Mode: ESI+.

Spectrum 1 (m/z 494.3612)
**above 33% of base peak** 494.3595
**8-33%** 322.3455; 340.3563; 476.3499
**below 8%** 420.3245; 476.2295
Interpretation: Lipid LPE O-20:1 (C25H52NO6P, [M+H]+); chains and positions are not fixed. Retention time: 226 s.
Fragment ions: m/z 322.3455 C22H44N+ (loss of C3H9O6P); m/z 340.3563 C22H46NO+ (loss of C3H7O5P); m/z 420.3245 C22H47NO4P+ (loss of C3H6O2); m/z 476.3499 C25H51NO5P+ (loss of H2O); m/z 494.3595 precursor

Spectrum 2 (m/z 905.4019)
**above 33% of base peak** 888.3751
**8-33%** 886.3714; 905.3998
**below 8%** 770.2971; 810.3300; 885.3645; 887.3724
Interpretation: No annotation. Retention time: 239 s.

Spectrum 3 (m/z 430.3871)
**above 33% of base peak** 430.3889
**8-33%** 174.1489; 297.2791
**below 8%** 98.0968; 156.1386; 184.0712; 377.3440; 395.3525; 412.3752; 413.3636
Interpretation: The ion is C25H52NO4+. Class: Fatty Acyls. Retention time: 245 s.
Fragment ions: m/z 98.0968 C6H12N+; m/z 156.1386 C9H18NO+; m/z 174.1489 C9H20NO2+; m/z 297.2791 C19H37O2+ (loss of C6H15NO2); m/z 395.3525 C25H47O3+ (loss of H2O + NH3); m/z 413.3636 C25H49O4+ (loss of NH3); m/z 430.3889 precursor

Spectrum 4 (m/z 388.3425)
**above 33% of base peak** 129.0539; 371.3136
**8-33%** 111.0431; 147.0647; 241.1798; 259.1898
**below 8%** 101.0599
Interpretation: The ion is C22H46NO4+. Class: Fatty Acyls. Retention time: 253 s.
Fragment ions: m/z 101.0599 C5H9O2+; m/z 111.0431 C6H7O2+; m/z 129.0539 C6H9O3+; m/z 147.0647 C6H11O4+; m/z 259.1898 C14H27O4+ (loss of C8H19N); m/z 371.3136 C22H43O4+ (loss of NH3)

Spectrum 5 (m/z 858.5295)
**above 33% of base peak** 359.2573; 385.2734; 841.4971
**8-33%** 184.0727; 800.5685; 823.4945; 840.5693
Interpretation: Best ion formula, uncertain: C48H77NO10P+. Retention time: 259 s.
Fragment ions: m/z 184.0727 C5H15NO4P+; m/z 359.2573 C23H35O3+; m/z 823.4945 C48H72O9P+ (loss of H2O + NH3); m/z 841.4971 C48H74O10P+ (loss of NH3)

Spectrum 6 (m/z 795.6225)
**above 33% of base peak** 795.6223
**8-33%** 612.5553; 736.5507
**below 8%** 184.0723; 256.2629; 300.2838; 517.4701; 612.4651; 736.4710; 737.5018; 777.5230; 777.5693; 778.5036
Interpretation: No annotation. Retention time: 273 s.

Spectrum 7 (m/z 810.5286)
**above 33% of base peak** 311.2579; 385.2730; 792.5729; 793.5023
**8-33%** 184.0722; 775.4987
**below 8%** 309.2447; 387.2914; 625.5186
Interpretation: Likely formula C44H73O10P ([M+NH4]+, ion C44H77NO10P+). Class: Glycerophospholipids. Retention time: 273 s.
Fragment ions: m/z 184.0722 C5H15NO4P+; m/z 311.2579 C19H35O3+; m/z 793.5023 C44H74O10P+ (loss of NH3)

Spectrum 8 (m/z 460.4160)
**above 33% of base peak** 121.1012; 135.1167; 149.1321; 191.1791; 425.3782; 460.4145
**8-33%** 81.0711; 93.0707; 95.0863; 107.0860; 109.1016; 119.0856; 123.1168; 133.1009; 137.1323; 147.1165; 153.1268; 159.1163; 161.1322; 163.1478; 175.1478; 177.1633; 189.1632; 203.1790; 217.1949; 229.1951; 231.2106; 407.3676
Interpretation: Likely formula C30H50O2 ([M+NH4]+, ion C30H54NO2+). Class: Prenol lipids. Retention time: 277 s.
Fragment ions: m/z 93.0707 C7H9+; m/z 95.0863 C7H11+; m/z 107.0860 C8H11+; m/z 109.1016 C8H13+; m/z 119.0856 C9H11+; m/z 121.1012 C9H13+; m/z 123.1168 C9H15+; m/z 133.1009 C10H13+; m/z 135.1167 C10H15+; m/z 137.1323 C10H17+; m/z 147.1165 C11H15+; m/z 149.1321 C11H17+; m/z 153.1268 C10H17O+; m/z 159.1163 C12H15+; m/z 161.1322 C12H17+; m/z 163.1478 C12H19+; m/z 175.1478 C13H19+; m/z 177.1633 C13H21+; m/z 189.1632 C14H21+; m/z 191.1791 C14H23+; m/z 203.1790 C15H23+; m/z 217.1949 C16H25+; m/z 229.1951 C17H25+; m/z 231.2106 C17H27+; m/z 407.3676 C30H47+ (loss of 2 H2O + NH3); m/z 425.3782 C30H49O+ (loss of H2O + NH3); m/z 460.4145 precursor
Chance of each structure for C30H50O2 [M+NH4]+: 21% diepoxysqualene, CC(=CCCC=C(C)CCC=C(C)CCC1OC1(C)C)CCC=C(C)CCC1OC1(C)C; 4% CC(=CCCC=C(C)CCC1OC1(C)C)CCC=C(C)CCC=C(C)CCC1OC1(C)C; 3% Lup-20(29)-ene-2alpha,3beta-diol, C=C(C)C1CCC2(C)CCC3(C)C(CCC4C5(C)CC(O)C(O)C(C)(C)C5CCC43C)C12; 72% not listed

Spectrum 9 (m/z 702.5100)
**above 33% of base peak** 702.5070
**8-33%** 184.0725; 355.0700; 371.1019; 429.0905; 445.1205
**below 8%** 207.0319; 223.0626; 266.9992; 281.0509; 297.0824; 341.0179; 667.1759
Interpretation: phosphatidylcholine; PC 30:2; C38H72NO8P; [M+H]+. Retention time: 283 s.
Fragment ions: m/z 184.0725 C5H15NO4P+; m/z 223.0626 C14H9NO2+•; m/z 702.5070 precursor

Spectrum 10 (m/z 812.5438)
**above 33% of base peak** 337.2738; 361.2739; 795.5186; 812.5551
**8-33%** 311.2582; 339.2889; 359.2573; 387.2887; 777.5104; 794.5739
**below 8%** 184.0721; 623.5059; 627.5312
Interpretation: Best ion formula, uncertain: C44H79NO10P+. Retention time: 287 s.
Fragment ions: m/z 184.0721 C5H15NO4P+; m/z 311.2582 C19H35O3+; m/z 337.2738 C21H37O3+; m/z 339.2889 C21H39O3+; m/z 359.2573 C23H35O3+; m/z 361.2739 C23H37O3+; m/z 387.2887 C25H39O3+; m/z 627.5312 C41H71O4+ (loss of C3H8NO6P); m/z 777.5104 C44H74O9P+ (loss of H2O + NH3); m/z 795.5186 C44H76O10P+ (loss of NH3)

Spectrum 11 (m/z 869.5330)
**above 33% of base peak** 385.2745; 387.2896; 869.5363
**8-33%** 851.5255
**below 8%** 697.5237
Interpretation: Best ion formula, uncertain: C50H78O10P+. Retention time: 287 s.
Fragment ions: m/z 385.2745 C25H37O3+; m/z 387.2896 C25H39O3+; m/z 851.5255 C50H76O9P+ (loss of H2O); m/z 869.5363 precursor

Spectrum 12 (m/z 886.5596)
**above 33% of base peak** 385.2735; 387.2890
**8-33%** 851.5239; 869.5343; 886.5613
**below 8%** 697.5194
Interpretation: Likely formula C50H77O10P ([M+NH4]+, ion C50H81NO10P+). Class: Glycerophospholipids. Retention time: 287 s.
Fragment ions: m/z 385.2735 C25H37O3+; m/z 387.2890 C25H39O3+; m/z 851.5239 C50H76O9P+ (loss of H2O + NH3); m/z 869.5343 C50H78O10P+ (loss of NH3); m/z 886.5613 precursor

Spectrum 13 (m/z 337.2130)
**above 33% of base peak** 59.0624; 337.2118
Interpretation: No annotation. Retention time: 293 s.

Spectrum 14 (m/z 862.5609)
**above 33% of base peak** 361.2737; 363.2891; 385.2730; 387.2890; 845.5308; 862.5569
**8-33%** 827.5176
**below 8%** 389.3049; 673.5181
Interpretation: Likely formula C48H77O10P ([M+NH4]+, ion C48H81NO10P+). Class: Glycerophospholipids. Retention time: 295 s.
Fragment ions: m/z 361.2737 C23H37O3+; m/z 363.2891 C23H39O3+; m/z 387.2890 C25H39O3+; m/z 389.3049 C25H41O3+; m/z 827.5176 C48H76O9P+ (loss of H2O + NH3); m/z 845.5308 C48H78O10P+ (loss of NH3); m/z 862.5569 precursor

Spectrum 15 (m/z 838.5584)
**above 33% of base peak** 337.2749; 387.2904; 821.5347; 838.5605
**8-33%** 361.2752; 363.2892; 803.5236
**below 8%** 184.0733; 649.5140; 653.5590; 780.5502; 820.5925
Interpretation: The ion is C46H81NO10P+. Retention time: 297 s.
Fragment ions: m/z 184.0733 C5H15NO4P+; m/z 337.2749 C21H37O3+; m/z 361.2752 C23H37O3+; m/z 363.2892 C23H39O3+; m/z 387.2904 C25H39O3+; m/z 780.5502 C44H79NO8P+ (loss of C2H2O2); m/z 803.5236 C46H76O9P+ (loss of H2O + NH3); m/z 821.5347 C46H78O10P+ (loss of NH3); m/z 838.5605 precursor

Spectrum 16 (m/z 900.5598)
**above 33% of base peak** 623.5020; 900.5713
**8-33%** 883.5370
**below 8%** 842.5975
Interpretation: Level 3: PI 38:6 | C47H79O13P | [M+NH4]+. Retention time: 302 s.
Fragment ions: m/z 883.5370 C47H80O13P+ (loss of NH3)

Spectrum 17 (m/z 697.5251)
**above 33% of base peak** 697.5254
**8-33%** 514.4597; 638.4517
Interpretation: Lipid SM 32:1;O2 (C37H75N2O6P, [M+Na]+); chains and positions are not fixed. Retention time: 304 s.
Fragment ions: m/z 638.4517 C34H66NNaO6P+ (loss of C3H9N); m/z 697.5254 precursor

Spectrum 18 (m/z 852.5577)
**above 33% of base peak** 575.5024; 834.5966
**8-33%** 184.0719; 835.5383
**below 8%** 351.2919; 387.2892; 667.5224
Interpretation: PI 34:2, C43H79O13P, [M+NH4]+; phosphatidylinositol by its class-specific fragments. Retention time: 315 s.
Fragment ions: m/z 387.2892 C25H39O3+; m/z 575.5024 C37H67O4+

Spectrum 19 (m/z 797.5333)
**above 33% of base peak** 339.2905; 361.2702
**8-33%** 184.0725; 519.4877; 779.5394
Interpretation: Best ion formula, uncertain: C44H78O10P+. Retention time: 316 s.
Fragment ions: m/z 184.0725 C9H12O4+•; m/z 339.2905 C21H39O3+; m/z 519.4877 C31H68O3P+

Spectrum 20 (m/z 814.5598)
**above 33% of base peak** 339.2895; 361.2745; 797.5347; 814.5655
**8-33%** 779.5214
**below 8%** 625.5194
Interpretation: Likely formula C44H77O10P ([M+NH4]+, ion C44H81NO10P+). Class: Glycerophospholipids. Retention time: 317 s.
Fragment ions: m/z 339.2895 C21H39O3+; m/z 361.2745 C23H37O3+; m/z 779.5214 C44H76O9P+ (loss of H2O + NH3); m/z 797.5347 C44H78O10P+ (loss of NH3); m/z 814.5655 precursor

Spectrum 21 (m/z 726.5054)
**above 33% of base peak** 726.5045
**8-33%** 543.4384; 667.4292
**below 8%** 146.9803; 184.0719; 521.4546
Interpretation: Lipid PC 30:1 (C38H74NO8P, [M+Na]+); chains and positions are not fixed. Retention time: 319 s.
Fragment ions: m/z 667.4292 C35H65NaO8P+ (loss of C3H9N); m/z 726.5045 precursor

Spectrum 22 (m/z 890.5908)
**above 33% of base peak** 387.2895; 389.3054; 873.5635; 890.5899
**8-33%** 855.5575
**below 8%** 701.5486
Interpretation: Likely formula C50H81O10P ([M+NH4]+, ion C50H85NO10P+). Class: Glycerophospholipids. Retention time: 322 s.
Fragment ions: m/z 387.2895 C25H39O3+; m/z 389.3054 C25H41O3+; m/z 855.5575 C50H80O9P+ (loss of H2O + NH3); m/z 873.5635 C50H82O10P+ (loss of NH3); m/z 890.5899 precursor

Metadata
Organism or sample type: Mus musculus
Study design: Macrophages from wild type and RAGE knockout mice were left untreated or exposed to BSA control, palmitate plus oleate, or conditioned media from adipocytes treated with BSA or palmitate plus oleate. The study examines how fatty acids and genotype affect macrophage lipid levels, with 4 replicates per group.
Sample metadata: material: macrophages; genotype: wild type; method: QTOF positive mode
Dataset: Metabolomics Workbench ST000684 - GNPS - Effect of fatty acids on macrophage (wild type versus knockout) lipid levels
